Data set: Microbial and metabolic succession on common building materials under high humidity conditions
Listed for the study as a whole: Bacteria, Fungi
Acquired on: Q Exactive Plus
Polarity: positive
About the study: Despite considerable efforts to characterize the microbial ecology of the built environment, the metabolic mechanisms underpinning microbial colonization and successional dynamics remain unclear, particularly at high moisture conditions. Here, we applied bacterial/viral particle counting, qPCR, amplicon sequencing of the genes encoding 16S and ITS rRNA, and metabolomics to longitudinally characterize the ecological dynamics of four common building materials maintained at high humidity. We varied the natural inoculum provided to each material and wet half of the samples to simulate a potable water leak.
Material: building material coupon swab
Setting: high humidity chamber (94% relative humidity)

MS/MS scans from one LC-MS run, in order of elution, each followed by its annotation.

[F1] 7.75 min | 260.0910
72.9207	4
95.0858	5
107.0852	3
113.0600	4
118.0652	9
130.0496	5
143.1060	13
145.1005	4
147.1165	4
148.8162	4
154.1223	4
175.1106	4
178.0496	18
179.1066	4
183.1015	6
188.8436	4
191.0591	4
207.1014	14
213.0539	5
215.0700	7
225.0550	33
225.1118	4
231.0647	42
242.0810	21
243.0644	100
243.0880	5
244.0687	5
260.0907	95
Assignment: The ion is C14H14NO4+.
Peak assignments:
- m/z 260.0907 C14H14NO4+ precursor
- m/z 243.0644 C14H11O4+
- m/z 242.0810 C14H12NO3+
- m/z 231.0647 C13H11O4+
- m/z 225.0550 C14H9O3+
- m/z 215.0700 C13H11O3+
- m/z 213.0539 C13H9O3+
- m/z 178.0496 C9H8NO3+
- m/z 113.0600 C6H9O2+

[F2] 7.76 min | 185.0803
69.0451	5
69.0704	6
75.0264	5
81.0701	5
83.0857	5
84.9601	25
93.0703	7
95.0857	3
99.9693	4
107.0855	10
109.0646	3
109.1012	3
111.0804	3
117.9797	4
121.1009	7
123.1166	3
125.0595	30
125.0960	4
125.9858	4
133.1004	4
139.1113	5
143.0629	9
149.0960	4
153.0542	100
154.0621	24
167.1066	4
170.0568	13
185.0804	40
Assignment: Likely formula C9H12O4 ([M+H]+, ion C9H13O4+).
Peak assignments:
- m/z 185.0804 C9H13O4+ precursor
- m/z 170.0568 C8H10O4+•
- m/z 154.0621 C8H10O3+•
- m/z 153.0542 C8H9O3+
- m/z 125.0595 C7H9O2+
- m/z 107.0855 C8H11+
- m/z 93.0703 C7H9+
- m/z 83.0857 C6H11+
- m/z 81.0701 C6H9+
- m/z 69.0704 C5H9+

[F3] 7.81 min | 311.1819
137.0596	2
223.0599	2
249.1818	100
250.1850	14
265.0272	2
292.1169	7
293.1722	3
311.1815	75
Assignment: Likely formula C15H28O5 ([M+Na]+, ion C15H28NaO5+).
Peak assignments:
- m/z 311.1815 C15H28NaO5+ precursor
- m/z 249.1818 C14H26NaO2+
Possible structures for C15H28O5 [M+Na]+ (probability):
- 3-hydroxypentadecanedioic acid, O=C(O)CCCCCCCCCCCC(O)CC(=O)O (0.18)
- not listed (0.82)

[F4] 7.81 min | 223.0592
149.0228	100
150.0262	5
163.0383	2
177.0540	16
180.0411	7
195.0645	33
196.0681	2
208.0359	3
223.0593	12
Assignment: The ion is C11H11O5+.
Peak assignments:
- m/z 223.0593 C11H11O5+ precursor
- m/z 195.0645 C10H11O4+
- m/z 177.0540 C10H9O3+
- m/z 149.0228 C8H5O3+

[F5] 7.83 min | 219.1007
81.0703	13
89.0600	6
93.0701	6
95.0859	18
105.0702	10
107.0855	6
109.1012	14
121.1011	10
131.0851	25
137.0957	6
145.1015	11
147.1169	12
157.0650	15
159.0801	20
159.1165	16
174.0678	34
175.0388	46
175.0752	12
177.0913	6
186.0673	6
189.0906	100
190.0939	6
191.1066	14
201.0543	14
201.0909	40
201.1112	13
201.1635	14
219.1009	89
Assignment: The ion is C13H15O3+.
Peak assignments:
- m/z 219.1009 C13H15O3+ precursor
- m/z 201.0909 C13H13O2+
- m/z 191.1066 C12H15O2+
- m/z 189.0906 C12H13O2+
- m/z 177.0913 C11H13O2+
- m/z 175.0752 C11H11O2+
- m/z 175.0388 C10H7O3+
- m/z 174.0678 C11H10O2+•
- m/z 159.0801 C11H11O+
- m/z 157.0650 C11H9O+
- m/z 147.1169 C11H15+
- m/z 145.1015 C11H13+
- m/z 137.0957 C9H13O+
- m/z 131.0851 C10H11+
- m/z 121.1011 C9H13+
- m/z 107.0855 C8H11+
- m/z 105.0702 C8H9+
- m/z 95.0859 C7H11+
- m/z 93.0701 C7H9+
- m/z 81.0703 C6H9+

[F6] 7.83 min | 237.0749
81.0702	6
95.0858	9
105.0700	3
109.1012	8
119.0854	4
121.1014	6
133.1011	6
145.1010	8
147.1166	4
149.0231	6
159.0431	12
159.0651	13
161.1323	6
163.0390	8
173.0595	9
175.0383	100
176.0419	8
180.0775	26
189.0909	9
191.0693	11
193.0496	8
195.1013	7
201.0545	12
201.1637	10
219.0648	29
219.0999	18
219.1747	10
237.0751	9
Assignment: Likely formula C12H12O5 ([M+H]+, ion C12H13O5+).
Peak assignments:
- m/z 237.0751 C12H13O5+ precursor
- m/z 219.0648 C12H11O4+
- m/z 201.0545 C12H9O3+
- m/z 193.0496 C10H9O4+
- m/z 191.0693 C11H11O3+
- m/z 180.0775 C10H12O3+•
- m/z 175.0383 C10H7O3+
- m/z 173.0595 C11H9O2+
- m/z 163.0390 C9H7O3+
- m/z 159.0431 C10H7O2+
- m/z 149.0231 C8H5O3+
- m/z 121.1014 C9H13+
- m/z 81.0702 C6H9+

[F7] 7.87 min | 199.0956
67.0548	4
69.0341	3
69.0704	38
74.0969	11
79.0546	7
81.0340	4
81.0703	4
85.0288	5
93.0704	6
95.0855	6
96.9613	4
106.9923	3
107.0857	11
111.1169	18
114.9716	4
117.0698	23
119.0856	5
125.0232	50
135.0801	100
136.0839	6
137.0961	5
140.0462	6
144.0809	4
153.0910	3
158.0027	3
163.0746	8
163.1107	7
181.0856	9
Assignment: Likely formula C10H14O4 ([M+H]+, ion C10H15O4+).
Peak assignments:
- m/z 181.0856 C10H13O3+
- m/z 163.0746 C10H11O2+
- m/z 137.0961 C9H13O+
- m/z 135.0801 C9H11O+
- m/z 125.0232 C6H5O3+
- m/z 119.0856 C9H11+
- m/z 117.0698 C9H9+
- m/z 111.1169 C8H15+
- m/z 107.0857 C8H11+
- m/z 95.0855 C7H11+
- m/z 93.0704 C7H9+
- m/z 85.0288 C4H5O2+
- m/z 81.0703 C6H9+
- m/z 81.0340 C5H5O+
- m/z 79.0546 C6H7+
- m/z 69.0704 C5H9+

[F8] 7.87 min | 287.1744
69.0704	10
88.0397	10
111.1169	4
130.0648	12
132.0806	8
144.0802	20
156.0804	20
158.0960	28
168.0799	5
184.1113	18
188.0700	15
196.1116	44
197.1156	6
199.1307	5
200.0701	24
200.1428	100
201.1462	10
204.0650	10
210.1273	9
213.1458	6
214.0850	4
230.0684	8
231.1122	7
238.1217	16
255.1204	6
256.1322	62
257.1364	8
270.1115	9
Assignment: Likely formula C17H22N2O2 ([M+H]+, ion C17H23N2O2+).
Peak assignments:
- m/z 256.1322 C16H18NO2+
- m/z 238.1217 C16H16NO+
- m/z 231.1122 C13H15N2O2+
- m/z 210.1273 C15H16N+
- m/z 200.1428 C14H18N+
- m/z 200.0701 C12H10NO2+
- m/z 196.1116 C14H14N+
- m/z 188.0700 C11H10NO2+
- m/z 184.1113 C13H14N+
- m/z 168.0799 C12H10N+
- m/z 158.0960 C11H12N+
- m/z 156.0804 C11H10N+
- m/z 144.0802 C10H10N+
- m/z 132.0806 C9H10N+
- m/z 130.0648 C9H8N+
- m/z 111.1169 C8H15+
- m/z 88.0397 C3H6NO2+
- m/z 69.0704 C5H9+
Possible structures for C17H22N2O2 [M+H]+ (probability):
- CNC(Cc1c[nH]c2cccc(CC=C(C)C)c12)C(=O)O (0.27)
- CC(C)=CCC12CC(C(=O)O)N(C)C1Nc1ccccc12 (in silico) (0.05)
- not listed (0.68)

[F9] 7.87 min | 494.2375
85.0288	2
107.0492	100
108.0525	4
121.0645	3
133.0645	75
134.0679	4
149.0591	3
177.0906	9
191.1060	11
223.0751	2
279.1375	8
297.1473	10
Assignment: [M+NH4]+, C25H32O9, O=C(CCc1ccc(O)cc1)CC(CCc1ccc(O)cc1)OC1OC(CO)C(O)C(O)C1O, 1,7-bis(4-hydroxyphenyl)-5-[(2R,3R,4S,5S,6R)-3,4,5-trihydroxy-6-(hydroxymethyl)oxan-2-yl]oxyheptan-3-one [level 2] No standard was run, so an isomer is possible.
Peak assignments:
- m/z 297.1473 C19H21O3+
- m/z 191.1060 C12H15O2+
- m/z 177.0906 C11H13O2+
- m/z 149.0591 C9H9O2+
- m/z 133.0645 C9H9O+
- m/z 121.0645 C8H9O+
- m/z 107.0492 C7H7O+
- m/z 85.0288 C4H5O2+

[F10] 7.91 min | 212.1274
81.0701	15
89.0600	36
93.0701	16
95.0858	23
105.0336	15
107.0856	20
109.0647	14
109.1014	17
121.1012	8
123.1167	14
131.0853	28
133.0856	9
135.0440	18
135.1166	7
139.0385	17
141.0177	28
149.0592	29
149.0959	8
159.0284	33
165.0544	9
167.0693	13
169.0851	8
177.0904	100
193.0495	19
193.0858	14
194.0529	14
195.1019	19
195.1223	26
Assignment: Likely formula C11H14O3 ([M+NH4]+, ion C11H18NO3+).
Peak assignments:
- m/z 195.1019 C11H15O3+
- m/z 177.0904 C11H13O2+
- m/z 169.0851 C9H13O3+
- m/z 167.0693 C9H11O3+
- m/z 149.0959 C10H13O+
- m/z 149.0592 C9H9O2+
- m/z 139.0385 C7H7O3+
- m/z 135.1166 C10H15+
- m/z 135.0440 C8H7O2+
- m/z 131.0853 C10H11+
- m/z 123.1167 C9H15+
- m/z 121.1012 C9H13+
- m/z 109.1014 C8H13+
- m/z 109.0647 C7H9O+
- m/z 107.0856 C8H11+
- m/z 105.0336 C7H5O+
- m/z 95.0858 C7H11+
- m/z 93.0701 C7H9+
- m/z 81.0701 C6H9+

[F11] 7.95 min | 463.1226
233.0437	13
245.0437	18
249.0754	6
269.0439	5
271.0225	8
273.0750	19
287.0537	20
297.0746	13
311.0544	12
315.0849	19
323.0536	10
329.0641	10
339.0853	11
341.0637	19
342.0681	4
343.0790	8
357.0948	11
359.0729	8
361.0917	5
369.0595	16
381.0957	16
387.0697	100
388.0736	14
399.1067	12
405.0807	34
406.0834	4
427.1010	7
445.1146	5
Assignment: The ion is C22H23O11+.
Peak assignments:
- m/z 427.1010 C22H19O9+
- m/z 405.0807 C19H17O10+
- m/z 399.1067 C21H19O8+
- m/z 387.0697 C19H15O9+
- m/z 381.0957 C21H17O7+
- m/z 369.0595 C19H13O8+
- m/z 361.0917 C18H17O8+
- m/z 339.0853 C19H15O6+
- m/z 329.0641 C17H13O7+
- m/z 315.0849 C17H15O6+
- m/z 311.0544 C17H11O6+
- m/z 297.0746 C17H13O5+
- m/z 287.0537 C15H11O6+
- m/z 273.0750 C15H13O5+
- m/z 269.0439 C15H9O5+
- m/z 249.0754 C13H13O5+
- m/z 245.0437 C13H9O5+
- m/z 233.0437 C12H9O5+

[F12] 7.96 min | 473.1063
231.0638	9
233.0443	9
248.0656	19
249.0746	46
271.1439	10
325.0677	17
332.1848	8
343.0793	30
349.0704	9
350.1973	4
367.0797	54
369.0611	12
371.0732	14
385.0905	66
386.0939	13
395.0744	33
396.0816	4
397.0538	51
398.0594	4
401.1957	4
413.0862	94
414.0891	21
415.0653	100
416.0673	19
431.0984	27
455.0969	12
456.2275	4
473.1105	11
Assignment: Likely formula C23H20O11 ([M+H]+, ion C23H21O11+).
Peak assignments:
- m/z 473.1105 C23H21O11+ precursor
- m/z 455.0969 C23H19O10+
- m/z 431.0984 C21H19O10+
- m/z 415.0653 C20H15O10+
- m/z 413.0862 C21H17O9+
- m/z 397.0538 C20H13O9+
- m/z 395.0744 C21H15O8+
- m/z 385.0905 C20H17O8+
- m/z 369.0611 C19H13O8+
- m/z 367.0797 C20H15O7+
- m/z 349.0704 C20H13O6+
- m/z 249.0746 C13H13O5+
- m/z 233.0443 C12H9O5+

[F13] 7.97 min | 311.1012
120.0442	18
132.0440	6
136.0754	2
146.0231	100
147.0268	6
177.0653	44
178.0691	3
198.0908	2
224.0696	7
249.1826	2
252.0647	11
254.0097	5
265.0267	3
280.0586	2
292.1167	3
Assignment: Cyclopenol, C17H14N2O4, [M+H]+, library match (level 2). SMILES c1ccc(O)cc1C1OC12C(=O)Nc1ccccc1C(=O)N2C.
Peak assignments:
- m/z 252.0647 C15H10NO3+
- m/z 224.0696 C14H10NO2+
- m/z 198.0908 C13H12NO+
- m/z 177.0653 C9H9N2O2+
- m/z 136.0754 C8H10NO+
- m/z 132.0440 C8H6NO+
- m/z 120.0442 C7H6NO+

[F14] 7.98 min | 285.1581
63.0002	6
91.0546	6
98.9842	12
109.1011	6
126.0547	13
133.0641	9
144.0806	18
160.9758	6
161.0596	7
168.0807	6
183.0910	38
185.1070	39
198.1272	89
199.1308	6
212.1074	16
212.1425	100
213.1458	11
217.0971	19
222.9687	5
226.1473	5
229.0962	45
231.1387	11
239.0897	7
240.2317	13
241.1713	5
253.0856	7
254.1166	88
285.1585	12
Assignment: Likely formula C17H20N2O2 ([M+H]+, ion C17H21N2O2+).
Peak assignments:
- m/z 285.1585 C17H21N2O2+ precursor
- m/z 254.1166 C16H16NO2+
- m/z 231.1387 C15H19O2+
- m/z 229.0962 C13H13N2O2+
- m/z 217.0971 C12H13N2O2+
- m/z 212.1425 C15H18N+
- m/z 212.1074 C14H14NO+
- m/z 198.1272 C14H16N+
- m/z 185.1070 C12H13N2+
- m/z 183.0910 C12H11N2+
- m/z 168.0807 C12H10N+
- m/z 161.0596 C10H9O2+
- m/z 144.0806 C10H10N+
- m/z 133.0641 C9H9O+
- m/z 126.0547 C6H8NO2+
- m/z 109.1011 C8H13+
- m/z 91.0546 C7H7+
Possible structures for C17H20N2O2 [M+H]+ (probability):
- Penipaline A, CC(C)=CCc1cccc2c3c([nH]c12)CNC(C(=O)O)C3 (0.36)
- CC(C)=CC1c2cccc3[nH]cc(c23)CC(C(=O)O)N1C (in silico) (0.04)
- not listed (0.60)

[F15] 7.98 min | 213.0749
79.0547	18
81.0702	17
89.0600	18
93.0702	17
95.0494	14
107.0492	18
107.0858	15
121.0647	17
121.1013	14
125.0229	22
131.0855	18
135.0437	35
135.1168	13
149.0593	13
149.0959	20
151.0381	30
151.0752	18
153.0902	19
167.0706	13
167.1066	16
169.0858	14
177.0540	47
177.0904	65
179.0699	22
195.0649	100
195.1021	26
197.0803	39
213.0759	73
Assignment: Likely formula C10H12O5 ([M+H]+, ion C10H13O5+).
Peak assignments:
- m/z 213.0759 C10H13O5+ precursor
- m/z 195.0649 C10H11O4+
- m/z 177.0540 C10H9O3+
- m/z 169.0858 C9H13O3+
- m/z 167.0706 C9H11O3+
- m/z 151.0752 C9H11O2+
- m/z 151.0381 C8H7O3+
- m/z 149.0593 C9H9O2+
- m/z 135.0437 C8H7O2+
- m/z 125.0229 C6H5O3+
- m/z 121.0647 C8H9O+
- m/z 107.0858 C8H11+
- m/z 107.0492 C7H7O+
- m/z 95.0494 C6H7O+
- m/z 93.0702 C7H9+
- m/z 89.0600 C4H9O2+
- m/z 81.0702 C6H9+
- m/z 79.0547 C6H7+

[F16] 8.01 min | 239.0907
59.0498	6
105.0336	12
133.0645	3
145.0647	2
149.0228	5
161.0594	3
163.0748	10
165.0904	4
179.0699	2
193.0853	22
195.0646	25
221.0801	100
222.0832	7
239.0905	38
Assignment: Likely formula C12H14O5 ([M+H]+, ion C12H15O5+).
Peak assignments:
- m/z 239.0905 C12H15O5+ precursor
- m/z 221.0801 C12H13O4+
- m/z 195.0646 C10H11O4+
- m/z 193.0853 C11H13O3+
- m/z 163.0748 C10H11O2+
- m/z 149.0228 C8H5O3+
- m/z 105.0336 C7H5O+
- m/z 59.0498 C3H7O+
Possible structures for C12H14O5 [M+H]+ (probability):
- CCCc1cc2c(c(=O)o1)C(=O)C(O)C(C)O2 (0.17)
- CC=Cc1cc2c(c(=O)o1)C(O)C(C(C)O)O2 (0.16)
- not listed (0.67)

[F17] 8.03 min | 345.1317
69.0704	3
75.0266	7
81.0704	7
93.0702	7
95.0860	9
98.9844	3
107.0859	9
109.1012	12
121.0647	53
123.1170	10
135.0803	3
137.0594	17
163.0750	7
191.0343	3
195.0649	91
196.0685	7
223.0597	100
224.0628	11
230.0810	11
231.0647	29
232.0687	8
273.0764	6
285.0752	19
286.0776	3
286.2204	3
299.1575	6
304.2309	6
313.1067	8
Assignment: Likely formula C19H20O6 ([M+H]+, ion C19H21O6+).
Peak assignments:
- m/z 313.1067 C18H17O5+
- m/z 285.0752 C16H13O5+
- m/z 273.0764 C15H13O5+
- m/z 231.0647 C13H11O4+
- m/z 223.0597 C11H11O5+
- m/z 195.0649 C10H11O4+
- m/z 163.0750 C10H11O2+
- m/z 137.0594 C8H9O2+
- m/z 123.1170 C9H15+
- m/z 121.0647 C8H9O+
- m/z 109.1012 C8H13+
- m/z 107.0859 C8H11+
- m/z 95.0860 C7H11+
- m/z 93.0702 C7H9+
- m/z 81.0704 C6H9+

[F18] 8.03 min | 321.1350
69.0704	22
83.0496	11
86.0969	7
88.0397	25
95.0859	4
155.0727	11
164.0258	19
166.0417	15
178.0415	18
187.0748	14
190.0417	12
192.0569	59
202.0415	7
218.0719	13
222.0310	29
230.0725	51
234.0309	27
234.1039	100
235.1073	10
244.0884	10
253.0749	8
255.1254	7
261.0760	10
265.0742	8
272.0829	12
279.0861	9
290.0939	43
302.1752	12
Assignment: Likely formula C17H21ClN2O2 ([M+H]+, ion C17H22ClN2O2+).
Peak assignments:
- m/z 290.0939 C16H17ClNO2+
- m/z 272.0829 C16H15ClNO+
- m/z 265.0742 C13H14ClN2O2+
- m/z 255.1254 C13H20ClN2O+
- m/z 244.0884 C15H15ClN+
- m/z 234.1039 C14H17ClN+
- m/z 234.0309 C12H9ClNO2+
- m/z 230.0725 C14H13ClN+
- m/z 222.0310 C11H9ClNO2+
- m/z 202.0415 C12H9ClN+
- m/z 192.0569 C11H11ClN+
- m/z 190.0417 C11H9ClN+
- m/z 187.0748 C12H11O2+
- m/z 178.0415 C10H9ClN+
- m/z 166.0417 C9H9ClN+
- m/z 164.0258 C9H7ClN+
- m/z 155.0727 C11H9N+•
- m/z 95.0859 C7H11+
- m/z 88.0397 C3H6NO2+
- m/z 86.0969 C5H12N+
- m/z 83.0496 C5H7O+
- m/z 69.0704 C5H9+

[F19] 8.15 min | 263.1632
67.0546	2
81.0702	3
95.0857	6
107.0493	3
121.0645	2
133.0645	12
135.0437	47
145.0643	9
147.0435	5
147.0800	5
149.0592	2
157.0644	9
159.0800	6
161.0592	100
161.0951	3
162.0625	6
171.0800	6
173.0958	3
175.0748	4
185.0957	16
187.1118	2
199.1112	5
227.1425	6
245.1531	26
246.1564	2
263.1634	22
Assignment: The ion is C16H23O3+.
Peak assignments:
- m/z 263.1634 C16H23O3+ precursor
- m/z 245.1531 C16H21O2+
- m/z 227.1425 C16H19O+
- m/z 199.1112 C14H15O+
- m/z 185.0957 C13H13O+
- m/z 175.0748 C11H11O2+
- m/z 161.0592 C10H9O2+
- m/z 159.0800 C11H11O+
- m/z 147.0800 C10H11O+
- m/z 147.0435 C9H7O2+
- m/z 145.0643 C10H9O+
- m/z 135.0437 C8H7O2+
- m/z 133.0645 C9H9O+
- m/z 95.0857 C7H11+

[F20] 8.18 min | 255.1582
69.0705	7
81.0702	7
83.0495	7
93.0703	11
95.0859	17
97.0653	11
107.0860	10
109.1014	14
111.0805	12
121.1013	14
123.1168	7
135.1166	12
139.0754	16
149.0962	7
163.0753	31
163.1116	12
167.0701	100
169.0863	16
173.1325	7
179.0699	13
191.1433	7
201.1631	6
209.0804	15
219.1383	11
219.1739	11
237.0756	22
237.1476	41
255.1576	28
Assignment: The ion is C14H23O4+.
Peak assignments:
- m/z 255.1576 C14H23O4+ precursor
- m/z 237.1476 C14H21O3+
- m/z 219.1383 C14H19O2+
- m/z 191.1433 C13H19O+
- m/z 173.1325 C13H17+
- m/z 169.0863 C9H13O3+
- m/z 167.0701 C9H11O3+
- m/z 163.1116 C11H15O+
- m/z 149.0962 C10H13O+
- m/z 139.0754 C8H11O2+
- m/z 135.1166 C10H15+
- m/z 123.1168 C9H15+
- m/z 121.1013 C9H13+
- m/z 111.0805 C7H11O+
- m/z 109.1014 C8H13+
- m/z 107.0860 C8H11+
- m/z 97.0653 C6H9O+
- m/z 95.0859 C7H11+
- m/z 93.0703 C7H9+
- m/z 83.0495 C5H7O+
- m/z 81.0702 C6H9+
- m/z 69.0705 C5H9+

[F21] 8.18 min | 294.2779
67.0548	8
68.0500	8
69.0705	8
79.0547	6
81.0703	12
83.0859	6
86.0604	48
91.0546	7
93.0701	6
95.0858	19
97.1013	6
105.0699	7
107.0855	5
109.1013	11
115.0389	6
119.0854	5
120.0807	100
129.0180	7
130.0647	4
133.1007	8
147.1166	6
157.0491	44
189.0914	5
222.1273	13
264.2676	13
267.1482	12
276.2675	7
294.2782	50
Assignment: The ion is C19H36NO+.
Peak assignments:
- m/z 294.2782 C19H36NO+ precursor
- m/z 276.2675 C19H34N+
- m/z 264.2676 C18H34N+
- m/z 147.1166 C11H15+
- m/z 133.1007 C10H13+
- m/z 120.0807 C8H10N+
- m/z 119.0854 C9H11+
- m/z 109.1013 C8H13+
- m/z 107.0855 C8H11+
- m/z 105.0699 C8H9+
- m/z 97.1013 C7H13+
- m/z 95.0858 C7H11+
- m/z 93.0701 C7H9+
- m/z 91.0546 C7H7+
- m/z 86.0604 C4H8NO+
- m/z 83.0859 C6H11+
- m/z 81.0703 C6H9+
- m/z 79.0547 C6H7+
- m/z 69.0705 C5H9+
- m/z 68.0500 C4H6N+
- m/z 67.0548 C5H7+

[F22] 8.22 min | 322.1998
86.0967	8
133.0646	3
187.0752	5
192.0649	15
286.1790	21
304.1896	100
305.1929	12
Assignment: The ion is C18H28NO4+.
Peak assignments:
- m/z 304.1896 C18H26NO3+
- m/z 286.1790 C18H24NO2+
- m/z 192.0649 C10H10NO3+
- m/z 86.0967 C5H12N+
